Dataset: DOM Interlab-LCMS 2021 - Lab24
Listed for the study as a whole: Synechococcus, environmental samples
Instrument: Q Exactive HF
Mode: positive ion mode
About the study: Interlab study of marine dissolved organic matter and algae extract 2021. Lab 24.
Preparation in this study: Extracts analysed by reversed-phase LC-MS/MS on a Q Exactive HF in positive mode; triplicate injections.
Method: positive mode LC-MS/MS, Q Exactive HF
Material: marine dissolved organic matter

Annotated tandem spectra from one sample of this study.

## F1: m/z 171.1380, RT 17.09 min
{55.0546 ... 33 C4H7+, 57.0702 ... 4 C4H9+, 67.0544 ... 5 C5H7+, 69.0700 ... 100 C5H9+, 79.0543 ... 5 C6H7+, 81.0700 ... 27 C6H9+, 83.0492 ... 9 C5H7O+, 83.0856 ... 68 C6H11+, 93.0700 ... 19 C7H9+, 95.0856 ... 19 C7H11+, 97.0649 ... 20 C6H9O+, 97.1013 ... 73 C7H13+, 111.0805 ... 21 C7H11O+, 111.1169 ... 52 C8H15+, 121.1013 ... 33 C9H13+, 125.0962 ... 11 C8H13O+, 129.1275 ... 4 C8H17O+, 135.1168 ... 6 C10H15+, 139.1119 ... 95 C9H15O+, 153.0913 ... 6, 153.1273 ... 8 C10H17O+, 171.1381 ... 21 C10H19O2+ (precursor)}
Interpretation: Ion formula C10H19O2+; adduct and structure open. Confidence 1.00.

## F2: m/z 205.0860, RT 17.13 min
{57.0338 ... 3, 57.0702 ... 4, 71.0856 ... 3, 75.0441 ... 4 C3H7O2+, 83.0856 ... 5, 87.0441 ... 61 C4H7O2+, 117.0699 ... 11 C9H9+, 121.0649 ... 7 C8H9O+, 131.0493 ... 100 C9H7O+, 131.0856 ... 4, 145.0649 ... 48 C10H9O+, 145.1013 ... 9, 149.0235 ... 10 C8H5O3+, 159.1170 ... 5, 163.0755 ... 3, 173.0600 ... 5 C11H9O2+, 177.0912 ... 3, 177.1276 ... 4, 187.1117 ... 6, 191.0703 ... 19 C11H11O3+, 191.1174 ... 4, 205.0862 ... 26 C12H13O3+ (precursor)}
Interpretation: Ion formula C12H13O3+; adduct and structure open. Confidence 1.00.

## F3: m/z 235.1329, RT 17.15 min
{57.0702 ... 7 C4H9+, 119.0857 ... 7 C9H11+, 121.1013 ... 7 C9H13+, 133.1012 ... 7 C10H13+, 147.0807 ... 7 C10H11O+, 147.1168 ... 8 C11H15+, 151.0753 ... 6 C9H11O2+, 157.1015 ... 7 C12H13+, 161.0598 ... 14 C10H9O2+, 161.0961 ... 17 C11H13O+, 161.1325 ... 6 C12H17+, 175.0756 ... 13 C11H11O2+, 175.1118 ... 25 C12H15O+, 175.1483 ... 7, 179.0704 ... 21 C10H11O3+, 179.1067 ... 13 C11H15O2+, 189.1275 ... 9 C13H17O+, 203.0709 ... 6, 203.1067 ... 24 C13H15O2+, 217.1224 ... 10 C14H17O2+, 217.1586 ... 10, 235.1331 ... 100 C14H19O3+ (precursor)}
Interpretation: Ion formula C14H19O3+; adduct and structure open. Confidence 1.00.

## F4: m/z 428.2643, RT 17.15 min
{83.0492 ... 18 C5H7O+, 95.0492 ... 15 C6H7O+, 95.0856 ... 10 C7H11+, 107.0855 ... 8 C8H11+, 109.0650 ... 16 C7H9O+, 123.0806 ... 12 C8H11O+, 137.0962 ... 9 C9H13O+, 139.1118 ... 10 C9H15O+, 140.1071 ... 10 C8H14NO+, 157.0861 ... 20 C8H13O3+, 161.0962 ... 8 C11H13O+, 165.0912 ... 100 C10H13O2+, 179.1432 ... 11 C12H19O+, 189.0910 ... 7 C12H13O2+, 197.1174 ... 77 C11H17O3+, 214.1439 ... 21 C11H20NO3+, 215.1279 ... 14 C11H19O4+, 221.1176 ... 12 C13H17O3+, 254.1753 ... 11 C14H24NO3+, 285.1849 ... 11 C19H25O2+, 317.2113 ... 14 C20H29O3+, 392.2433 ... 15 C22H34NO5+}
Interpretation: Ion formula C22H38NO7+; adduct and structure open. Confidence 1.00.

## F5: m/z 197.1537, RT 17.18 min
{71.0492 ... 25 C4H7O+, 81.0700 ... 55 C6H9+, 93.0700 ... 26 C7H9+, 95.0856 ... 97 C7H11+, 107.0856 ... 26 C8H11+, 109.1013 ... 69 C8H13+, 119.0856 ... 50 C9H11+, 121.1012 ... 57 C9H13+, 123.0806 ... 58 C8H11O+, 123.1169 ... 37 C9H15+, 133.1013 ... 28 C10H13+, 137.0600 ... 37, 137.0963 ... 62 C9H13O+, 137.1326 ... 45 C10H17+, 141.0910 ... 25 C8H13O2+, 151.1119 ... 26 C10H15O+, 151.1482 ... 54 C11H19+, 161.1325 ... 50 C12H17+, 165.0912 ... 89, 179.1067 ... 35, 179.1432 ... 47 C12H19O+, 197.1537 ... 100 C12H21O2+ (precursor)}
Interpretation: Ion formula C12H21O2+; adduct and structure open. Confidence 1.00.

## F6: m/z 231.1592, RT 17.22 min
{69.0701 ... 18 C5H9+, 95.0856 ... 15 C7H11+, 107.0856 ... 14 C8H11+, 111.1169 ... 24 C8H15+, 135.1169 ... 26 C10H15+, 139.0756 ... 14, 141.0006 ... 24, 143.0857 ... 21 C11H11+, 153.1275 ... 100 C10H17O+, 157.1012 ... 16, 158.0272 ... 37, 167.0704 ... 21, 171.0808 ... 20, 171.1171 ... 39, 171.1379 ... 14 C10H19O2+, 185.1326 ... 20, 185.1538 ... 53 C11H21O2+, 189.0911 ... 18, 203.1072 ... 14, 213.0915 ... 15, 213.1277 ... 19, 214.0897 ... 29}
Interpretation: Likely formula C12H22O4 ([M+H]+, ion C12H23O4+). Confidence 0.98.

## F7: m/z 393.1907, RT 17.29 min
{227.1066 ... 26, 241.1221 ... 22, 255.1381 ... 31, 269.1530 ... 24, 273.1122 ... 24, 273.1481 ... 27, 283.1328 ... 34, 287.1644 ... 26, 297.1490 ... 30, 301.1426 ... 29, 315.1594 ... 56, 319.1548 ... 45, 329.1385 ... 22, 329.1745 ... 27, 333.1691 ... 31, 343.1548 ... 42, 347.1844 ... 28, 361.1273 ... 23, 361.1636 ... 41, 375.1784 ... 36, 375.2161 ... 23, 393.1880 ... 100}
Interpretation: Unknown.

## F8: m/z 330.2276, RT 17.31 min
{98.9844 ... 3, 125.0962 ... 4 C8H13O+, 139.0757 ... 3, 145.1013 ... 5 C11H13+, 163.1120 ... 3, 170.1178 ... 9 C9H16NO2+, 185.1323 ... 3, 203.1070 ... 3, 221.1538 ... 34 C14H21O2+, 235.1334 ... 5 C14H19O3+, 235.1696 ... 9 C15H23O2+, 262.1524 ... 7, 263.1301 ... 3, 263.1644 ... 100 C16H23O3+, 281.1384 ... 6, 281.1751 ... 11 C16H25O4+, 294.1779 ... 3, 295.1552 ... 5, 295.1909 ... 18 C17H27O4+, 298.2020 ... 4, 313.1651 ... 6}
Interpretation: Likely formula C17H28O5 ([M+NH4]+, ion C17H32NO5+). Confidence 0.96.

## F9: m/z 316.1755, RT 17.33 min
{145.1014 ... 10 C11H13+, 149.0964 ... 15 C10H13O+, 163.1121 ... 9 C11H15O+, 165.0912 ... 44 C10H13O2+, 189.0912 ... 27 C12H13O2+, 191.1069 ... 15 C12H15O2+, 193.0861 ... 10, 197.1539 ... 9 C12H21O2+, 205.1226 ... 71 C13H17O2+, 207.1016 ... 12 C12H15O3+, 217.0858 ... 8 C13H13O3+, 221.1175 ... 52 C13H17O3+, 223.1332 ... 24 C13H19O3+, 225.1124 ... 53 C12H17O4+, 235.0968 ... 33 C13H15O4+, 239.1643 ... 7 C14H23O3+, 249.1124 ... 50 C14H17O4+, 249.1485 ... 16, 267.1230 ... 100 C14H19O5+, 267.1587 ... 17, 285.1337 ... 46 C14H21O6+, 299.1491 ... 57 C15H23O6+}
Interpretation: Likely formula C15H22O6 ([M+NH4]+, ion C15H26NO6+). Confidence 0.98.

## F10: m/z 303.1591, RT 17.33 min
{143.0857 ... 13 C11H11+, 145.1013 ... 10 C11H13+, 157.1015 ... 11 C12H13+, 169.1014 ... 10 C13H13+, 171.0805 ... 10 C12H11O+, 171.1170 ... 10 C13H15+, 183.1171 ... 9 C14H15+, 183.1384 ... 22 C11H19O2+, 197.1326 ... 20 C15H17+, 215.1070 ... 11 C14H15O2+, 225.1274 ... 11 C16H17O+, 229.1228 ... 10 C15H17O2+, 235.1695 ... 24, 239.1434 ... 12 C17H19O+, 243.1018 ... 15 C15H15O3+, 243.1382 ... 25 C16H19O2+, 257.1539 ... 32 C17H21O2+, 271.0965 ... 9, 271.1329 ... 9 C17H19O3+, 285.1490 ... 33 C18H21O3+, 285.1854 ... 14, 303.1592 ... 100 C18H23O4+ (precursor)}
Interpretation: Ion formula C18H23O4+; adduct and structure open. Confidence 0.98.

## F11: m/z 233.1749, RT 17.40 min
{57.0702 ... 71 C4H9+, 99.1168 ... 15 C7H15+, 119.0856 ... 10 C9H11+, 131.0857 ... 11 C10H11+, 137.0963 ... 11 C9H13O+, 145.1014 ... 24 C11H13+, 149.0962 ... 8 C10H13O+, 159.0807 ... 18, 159.1170 ... 25, 171.1380 ... 100 C10H19O2+, 173.0963 ... 37, 173.1327 ... 27, 175.1117 ... 7, 177.0910 ... 8, 187.1118 ... 19, 187.1483 ... 12, 191.1068 ... 12, 201.0915 ... 14, 205.1225 ... 13, 205.1595 ... 8, 215.1070 ... 26, 215.1432 ... 20}
Interpretation: Likely formula C12H24O4 ([M+H]+, ion C12H25O4+). Confidence 0.96.

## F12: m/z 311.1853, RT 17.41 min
{57.0702 ... 42 C4H9+, 153.0548 ... 54 C8H9O3+, 163.0754 ... 40 C10H11O2+, 165.0912 ... 28 C10H13O2+, 173.0964 ... 24, 191.1066 ... 34 C12H15O2+, 201.1277 ... 56 C14H17O+, 219.1019 ... 42, 219.1380 ... 25 C14H19O2+, 225.1125 ... 40 C12H17O4+, 229.1225 ... 34 C15H17O2+, 233.1173 ... 31 C14H17O3+, 233.1537 ... 29 C15H21O2+, 237.1128 ... 43 C13H17O4+, 247.1330 ... 100 C15H19O3+, 251.1279 ... 35 C14H19O4+, 255.1234 ... 49 C13H19O5+, 261.1492 ... 34 C16H21O3+, 279.1233 ... 33, 279.1592 ... 72 C16H23O4+, 293.1743 ... 37 C17H25O4+, 311.1850 ... 54 C17H27O5+ (precursor)}
Interpretation: Ion formula C17H27O5+; adduct and structure open. Confidence 1.00.

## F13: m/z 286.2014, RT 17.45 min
{83.0491 ... 5 C5H7O+, 99.0441 ... 6 C5H7O2+, 111.0442 ... 100 C6H7O2+, 119.0856 ... 10 C9H11+, 121.1012 ... 23 C9H13+, 135.0808 ... 6 C9H11O+, 143.0705 ... 24 C7H11O3+, 157.1014 ... 8 C12H13+, 159.1172 ... 18 C12H15+, 161.0962 ... 7, 177.0916 ... 10, 183.1171 ... 7 C14H15+, 195.1016 ... 5, 201.1273 ... 14 C14H17O+, 219.1382 ... 32 C14H19O2+, 232.1415 ... 9, 233.1534 ... 18 C15H21O2+, 237.1127 ... 6, 237.1487 ... 44 C14H21O3+, 240.1229 ... 5, 251.1645 ... 9 C15H23O3+, 269.1751 ... 13 C15H25O4+}
Interpretation: Ion formula C15H28NO4+; adduct and structure open. Confidence 1.00.

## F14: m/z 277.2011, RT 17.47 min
{57.0702 ... 9 C4H9+, 157.1011 ... 3, 171.1380 ... 100 C10H19O2+, 199.1115 ... 4, 202.9477 ... 5, 203.1069 ... 5, 217.0863 ... 5, 217.1225 ... 8, 231.1381 ... 5, 235.1696 ... 5, 245.1174 ... 5, 259.1331 ... 5, 259.1697 ... 5}
Interpretation: Likely formula C14H28O5 ([M+H]+, ion C14H29O5+). Confidence 0.96.
Ranked candidates for C14H28O5 [M+H]+: 2-[2-(2-hydroxyethoxy)ethoxy]ethyl octanoate, CCCCCCCC(=O)OCCOCCOCCO: 0.18; other: 0.82

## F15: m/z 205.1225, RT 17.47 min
{87.0441 ... 100 C4H7O2+, 93.0700 ... 7 C7H9+, 105.0336 ... 4 C7H5O+, 107.0857 ... 4 C8H11+, 109.1013 ... 5 C8H13+, 121.0648 ... 6 C8H9O+, 131.0857 ... 7 C10H11+, 133.1012 ... 4, 135.0441 ... 9 C8H7O2+, 145.0648 ... 5 C10H9O+, 145.1013 ... 16 C11H13+, 149.0235 ... 12, 151.1119 ... 4, 159.0808 ... 4 C11H11O+, 159.1169 ... 12 C12H15+, 163.1118 ... 8 C11H15O+, 173.0366 ... 15, 173.0964 ... 6 C12H13O+, 177.0913 ... 5 C11H13O2+, 177.1276 ... 6 C12H17O+, 187.1119 ... 13 C13H15O+, 205.1225 ... 63 C13H17O2+ (precursor)}
Interpretation: Ion formula C13H17O2+; adduct and structure open. Confidence 0.99.

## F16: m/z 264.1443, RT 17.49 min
{69.0701 ... 8 C5H9+, 71.9015 ... 4, 97.0649 ... 5 C6H9O+, 101.0234 ... 100 C4H5O3+, 119.0341 ... 18 C4H7O4+, 147.1019 ... 3, 164.1158 ... 4, 187.0966 ... 18 C9H15O4+, 197.1183 ... 3, 204.1104 ... 7, 215.0924 ... 5 C10H15O5+, 229.0993 ... 4, 232.1068 ... 5, 233.1015 ... 6 C10H17O6+, 246.1572 ... 6, 247.1327 ... 5, 250.1118 ... 3, 264.1460 ... 4 C11H22NO6+ (precursor)}
Interpretation: Likely formula C11H18O6 ([M+NH4]+, ion C11H22NO6+). Confidence 0.98.

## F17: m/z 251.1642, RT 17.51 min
{59.0495 ... 17 C3H7O+, 109.1013 ... 16 C8H13+, 121.1011 ... 14 C9H13+, 135.0805 ... 13 C9H11O+, 145.1013 ... 23 C11H13+, 149.0963 ... 13 C10H13O+, 159.0807 ... 16, 163.0755 ... 17 C10H11O2+, 173.0963 ... 30 C12H13O+, 173.1327 ... 14 C13H17+, 177.0911 ... 21 C11H13O2+, 191.1068 ... 46 C12H15O2+, 191.1433 ... 18 C13H19O+, 201.0909 ... 22, 205.1224 ... 16 C13H17O2+, 205.1590 ... 15 C14H21O+, 209.0963 ... 32, 219.1019 ... 29, 219.1382 ... 17 C14H19O2+, 233.1175 ... 16, 233.1538 ... 33 C15H21O2+, 251.1644 ... 100 C15H23O3+ (precursor)}
Interpretation: Likely formula C15H22O3 ([M+H]+, ion C15H23O3+). Confidence 0.91.

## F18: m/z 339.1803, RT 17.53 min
{83.0491 ... 15 C5H7O+, 201.1275 ... 13 C14H17O+, 205.0860 ... 14 C12H13O3+, 219.1017 ... 13 C13H15O3+, 219.1380 ... 38 C14H19O2+, 229.1228 ... 18 C15H17O2+, 233.0811 ... 77, 233.1539 ... 29 C15H21O2+, 235.1326 ... 15 C14H19O3+, 243.1378 ... 25 C16H19O2+, 247.1335 ... 17 C15H19O3+, 261.1485 ... 58 C16H21O3+, 263.1281 ... 14 C15H19O4+, 265.1077 ... 26 C14H17O5+, 275.1648 ... 20 C17H23O3+, 279.1583 ... 17, 289.1436 ... 38 C17H21O4+, 293.1753 ... 14 C17H25O4+, 303.1592 ... 16 C18H23O4+, 307.1539 ... 100 C17H23O5+, 321.1686 ... 20, 339.1795 ... 35 C18H27O6+ (precursor)}
Interpretation: Likely formula C18H26O6 ([M+H]+, ion C18H27O6+). Confidence 0.95.

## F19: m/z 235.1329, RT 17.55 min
{95.0856 ... 21 C7H11+, 105.0006 ... 20, 107.0856 ... 21 C8H11+, 119.0856 ... 23 C9H11+, 121.1014 ... 21 C9H13+, 123.0112 ... 26, 133.1013 ... 33 C10H13+, 147.1170 ... 29 C11H15+, 161.0960 ... 20 C11H13O+, 175.0756 ... 54 C11H11O2+, 175.1119 ... 57 C12H15O+, 175.1482 ... 22, 179.1069 ... 32 C11H15O2+, 189.0914 ... 23 C12H13O2+, 189.1274 ... 25 C13H17O+, 189.1639 ... 45, 193.1224 ... 19 C12H17O2+, 203.0709 ... 23, 203.1068 ... 51 C13H15O2+, 217.1225 ... 31 C14H17O2+, 217.1589 ... 27, 235.1329 ... 100 C14H19O3+ (precursor)}
Interpretation: Ion formula C14H19O3+; adduct and structure open. Confidence 1.00. May be an in-source fragment of F18.

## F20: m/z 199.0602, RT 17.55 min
{69.0700 ... 6 C5H9+, 107.0856 ... 3, 111.0441 ... 6 C6H7O2+, 111.1169 ... 5, 115.0391 ... 22 C5H7O3+, 121.1013 ... 5, 123.0442 ... 3, 139.0391 ... 26 C7H7O3+, 139.1119 ... 3, 163.1483 ... 3, 167.0340 ... 100 C8H7O4+, 167.1068 ... 4}
Interpretation: Likely formula C9H10O5 ([M+H]+, ion C9H11O5+). Confidence 0.83.
Ranked candidates for C9H10O5 [M+H]+: 2-methoxy-1-(2,4,6-trihydroxyphenyl)ethanone, COCC(=O)c1c(O)cc(O)cc1O: 0.08; 4-hydroxy-3-(2-methoxyacetyl)-6-methylpyran-2-one, COCC(=O)c1c(O)cc(C)oc1=O: 0.04; other: 0.88

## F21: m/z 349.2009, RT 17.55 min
{113.0597 ... 41 C6H9O2+, 185.1326 ... 25 C14H17+, 197.1331 ... 29 C15H17+, 215.1071 ... 26 C14H15O2+, 225.1275 ... 22, 229.1225 ... 27 C15H17O2+, 243.1375 ... 29 C16H19O2+, 257.1176 ... 29, 257.1538 ... 24 C17H21O2+, 271.1336 ... 41 C17H19O3+, 271.1694 ... 29 C18H23O2+, 285.1848 ... 26 C19H25O2+, 289.1434 ... 42 C17H21O4+, 299.1642 ... 23 C19H23O3+, 303.1591 ... 41 C18H23O4+, 303.1951 ... 26 C19H27O3+, 313.1797 ... 30 C20H25O3+, 317.1384 ... 49, 317.1747 ... 27 C19H25O4+, 331.1558 ... 39, 331.1904 ... 63 C20H27O4+, 349.2002 ... 100 C20H29O5+ (precursor)}
Interpretation: Ion formula C20H29O5+; adduct and structure open. Confidence 1.00.

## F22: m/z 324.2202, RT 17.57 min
{69.0701 ... 5 C5H9+, 81.0699 ... 7 C6H9+, 95.0857 ... 11 C7H11+, 105.9957 ... 5 C2H4NO2S+, 109.1013 ... 7 C8H13+, 123.1166 ... 4, 124.0064 ... 45 C2H6NO3S+, 185.1325 ... 6, 215.1070 ... 5, 224.2376 ... 8 C15H30N+, 229.1224 ... 5, 243.0653 ... 6, 246.1206 ... 4, 247.1328 ... 5, 275.0918 ... 13, 275.1286 ... 4, 289.1436 ... 4, 289.1809 ... 5, 306.2097 ... 100 C15H32NO3S+, 307.1538 ... 9, 307.1898 ... 9, 324.2199 ... 41 C15H34NO4S+ (precursor)}
Interpretation: Likely formula C15H33NO4S ([M+H]+, ion C15H34NO4S+). Confidence 0.93.
Ranked candidates for C15H33NO4S [M+H]+: CCCCCCCCCCCCC(O)C(N)CS(=O)(=O)O (in silico): 0.13; CC(C)CCCCCCCCCC(O)C(N)CS(=O)(=O)O (in silico): 0.03; other: 0.84

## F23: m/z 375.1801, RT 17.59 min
{109.0650 ... 17 C7H9O+, 161.0964 ... 19 C11H13O+, 163.0396 ... 19 C9H7O3+, 213.1279 ... 20 C15H17O+, 241.1224 ... 19 C16H17O2+, 251.1435 ... 24 C18H19O+, 255.1385 ... 27 C17H19O2+, 269.1178 ... 17 C17H17O3+, 269.1534 ... 35 C18H21O2+, 283.1336 ... 24 C18H19O3+, 283.1701 ... 22 C19H23O2+, 297.1487 ... 45 C19H21O3+, 301.1439 ... 19 C18H21O4+, 311.1660 ... 30, 315.1235 ... 17 C18H19O5+, 315.1586 ... 42 C19H23O4+, 325.1437 ... 21 C20H21O4+, 329.1750 ... 24 C20H25O4+, 343.1531 ... 36, 357.1702 ... 39 C21H25O5+, 357.2058 ... 28, 375.1791 ... 100 C21H27O6+ (precursor)}
Interpretation: Ion formula C21H27O6+; adduct and structure open. Confidence 1.00.

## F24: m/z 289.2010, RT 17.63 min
{111.0442 ... 11 C6H7O2+, 119.0858 ... 12 C9H11+, 123.0804 ... 11 C8H11O+, 133.1014 ... 10 C10H13+, 147.1170 ... 12 C11H15+, 161.1327 ... 35 C12H17+, 165.0913 ... 12, 171.1170 ... 25 C13H15+, 173.0962 ... 12 C12H13O+, 179.1434 ... 10 C12H19O+, 189.1275 ... 53 C13H17O+, 201.1276 ... 9 C14H17O+, 207.1382 ... 100 C13H19O2+, 215.1068 ... 10, 225.1485 ... 13 C13H21O3+, 229.1228 ... 21, 229.1588 ... 10, 239.1644 ... 54 C14H23O3+, 243.1379 ... 11, 257.1178 ... 11, 271.1332 ... 12, 271.1691 ... 22}
Interpretation: Likely formula C15H28O5 ([M+H]+, ion C15H29O5+). Confidence 0.97.

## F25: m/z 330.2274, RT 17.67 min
{95.0494 ... 12 C6H7O+, 109.0648 ... 50 C7H9O+, 145.1014 ... 10 C11H13+, 191.1069 ... 19, 203.1436 ... 16 C14H19O+, 217.1592 ... 10 C15H21O+, 221.1537 ... 10 C14H21O2+, 223.1336 ... 13, 235.1334 ... 9 C14H19O3+, 235.1695 ... 13 C15H23O2+, 245.1539 ... 55 C16H21O2+, 248.1367 ... 22, 263.1285 ... 10, 263.1643 ... 100 C16H23O3+, 277.1797 ... 10 C17H25O3+, 280.1632 ... 17, 281.1380 ... 13, 281.1750 ... 36 C16H25O4+, 295.1905 ... 39 C17H27O4+, 312.1682 ... 10, 313.1643 ... 11, 313.2015 ... 12 C17H29O5+}
Interpretation: Likely formula C17H28O5 ([M+NH4]+, ion C17H32NO5+). Confidence 0.97.
